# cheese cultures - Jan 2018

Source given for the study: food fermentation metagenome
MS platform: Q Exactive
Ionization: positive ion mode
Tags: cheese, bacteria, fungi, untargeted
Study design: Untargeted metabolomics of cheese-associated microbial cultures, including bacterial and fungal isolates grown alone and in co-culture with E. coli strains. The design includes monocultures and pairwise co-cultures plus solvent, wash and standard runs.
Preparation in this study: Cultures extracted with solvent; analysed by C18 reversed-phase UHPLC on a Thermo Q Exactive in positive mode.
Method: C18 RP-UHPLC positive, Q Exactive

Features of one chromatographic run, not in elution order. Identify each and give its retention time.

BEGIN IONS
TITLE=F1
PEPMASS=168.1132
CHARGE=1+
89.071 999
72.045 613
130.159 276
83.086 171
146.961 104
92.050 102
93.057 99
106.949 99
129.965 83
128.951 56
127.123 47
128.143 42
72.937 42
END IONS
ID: The ion is C8H14N3O+. It comes off at 10.85 min.
Peak formulas, by exact mass: m/z 72.045 C3H6NO+ (C5H8N2 lost) | m/z 83.086 C6H11+ (C2H3N3O lost) | m/z 89.071 C3H9N2O+ (C5H5N lost) | m/z 92.050 C6H6N+ (C2H8N2O lost)

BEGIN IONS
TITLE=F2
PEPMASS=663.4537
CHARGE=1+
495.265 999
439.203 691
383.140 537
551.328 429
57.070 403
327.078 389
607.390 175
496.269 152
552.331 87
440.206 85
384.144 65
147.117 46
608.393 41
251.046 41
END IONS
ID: The ion is C42H64O4P+. Likely class: Organic phosphoric acids and derivatives. It comes off at 10.78 min.
Peak formulas, by exact mass: m/z 57.070 C4H9+ | m/z 147.117 C11H15+ | m/z 251.046 C12H12O4P+ | m/z 327.078 C18H16O4P+ | m/z 383.140 C22H24O4P+ | m/z 439.203 C26H32O4P+ | m/z 495.265 C30H40O4P+ (C12H24 lost) | m/z 551.328 C34H48O4P+ (C8H16 lost) | m/z 607.390 C38H56O4P+ (C4H8 lost)

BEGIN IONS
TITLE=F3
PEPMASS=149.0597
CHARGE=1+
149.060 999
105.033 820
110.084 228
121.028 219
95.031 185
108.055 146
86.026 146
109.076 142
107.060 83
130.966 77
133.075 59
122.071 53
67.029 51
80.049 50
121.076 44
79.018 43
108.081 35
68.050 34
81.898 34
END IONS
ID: C9H9O2+; most likely C9H8O2 as [M+H]+. No structure assigned. It comes off at 6.81 min.
Ranked candidates for C9H8O2 [M+H]+: 0.36 Vinyl benzoate, C=COC(=O)c1ccccc1 | 0.04 2H-1,5-benzodioxepine, C1=COc2ccccc2OC1 | 0.60 other
Peak formulas, by exact mass: m/z 79.018 C5H3O+ (C4H6O lost) | m/z 105.033 C7H5O+ (C2H4O lost) | m/z 121.028 C7H5O2+ (C2H4 lost) | m/z 149.060 precursor

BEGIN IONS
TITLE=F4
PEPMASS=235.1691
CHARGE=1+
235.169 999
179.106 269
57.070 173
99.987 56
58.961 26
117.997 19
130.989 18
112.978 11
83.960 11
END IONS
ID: C15H23O2+; most likely C15H22O2 as [M+H]+. No structure assigned. It comes off at 7.30 min.
Ranked candidates for C15H22O2 [M+H]+: 0.38 3,5-Ditert-butyl-4-hydroxybenzaldehyde, CC(C)(C)c1cc(C=O)cc(C(C)(C)C)c1O | 0.06 3,5-Di-tert-butylsalicylaldehyde, CC(C)(C)c1cc(C=O)c(O)c(C(C)(C)C)c1 | 0.56 other
Peak formulas, by exact mass: m/z 57.070 C4H9+ (C11H14O2 lost) | m/z 179.106 C11H15O2+ (C4H8 lost) | m/z 235.169 precursor

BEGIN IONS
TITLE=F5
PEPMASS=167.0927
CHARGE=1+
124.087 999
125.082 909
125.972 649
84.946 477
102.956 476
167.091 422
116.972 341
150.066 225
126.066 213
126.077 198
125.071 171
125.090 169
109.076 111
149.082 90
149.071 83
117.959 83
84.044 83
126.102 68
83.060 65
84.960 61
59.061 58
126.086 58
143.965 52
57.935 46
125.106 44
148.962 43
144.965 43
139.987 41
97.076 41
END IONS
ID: C7H11N4O+; most likely C7H10N4O as [M+H]+. No structure assigned. Likely class: Organonitrogen compounds. It comes off at 9.27 min.
Ranked candidates for C7H10N4O [M+H]+: 0.16 N-(2-amino-6-methylpyrimidin-4-yl)acetamide, CC(=O)Nc1cc(C)nc(N)n1 | 0.04 CC(=O)Nc1nc(C)nc(C)n1 (in silico) | 0.80 other
Peak formulas, by exact mass: m/z 59.061 C2H7N2+ (C5H4N2O lost) | m/z 83.060 C4H7N2+ (C3H4N2O lost) | m/z 84.044 C4H6NO+ (C3H5N3 lost) | m/z 97.076 C5H9N2+ (C2H2N2O lost) | m/z 109.076 C6H9N2+ (CH2N2O lost) | m/z 124.087 C6H10N3+ (HNCO lost) | m/z 125.071 C6H9N2O+ (CH2N2 lost) | m/z 125.082 C5H9N4+ (C2H2O lost) | m/z 126.066 C5H8N3O+ (C2H3N lost) | m/z 149.082 C7H9N4+ (H2O lost) | m/z 150.066 C7H8N3O+ (NH3 lost) | m/z 167.091 precursor
